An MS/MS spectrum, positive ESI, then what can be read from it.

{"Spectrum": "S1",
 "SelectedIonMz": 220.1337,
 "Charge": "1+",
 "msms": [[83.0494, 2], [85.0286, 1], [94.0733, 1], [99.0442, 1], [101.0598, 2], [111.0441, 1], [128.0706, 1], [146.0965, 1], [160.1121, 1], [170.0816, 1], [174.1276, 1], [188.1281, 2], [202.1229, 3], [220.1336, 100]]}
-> Composition C13H18NO2+; not identified further. Observed at 40 s.
Peaks: 220.1336 precursor; 202.1229 C13H16NO+ loss of H2O; 174.1276 C12H16N+ loss of CH2O2; 160.1121 C11H14N+ loss of C2H4O2; 146.0965 C10H12N+ loss of C3H6O2; 128.0706 C6H10NO2+ loss of C7H8; 111.0441 C6H7O2+; 101.0598 C5H9O2+; 99.0442 C5H7O2+; 85.0286 C4H5O2+; 83.0494 C5H7O+

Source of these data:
Source given for the study: Ocean Environmental Samples
Instrument: Q Exactive
Sample metadata: method: Q Exactive LC-MS
Study: 220420 PlumesBlooms EnvMetabOrbi
MassIVE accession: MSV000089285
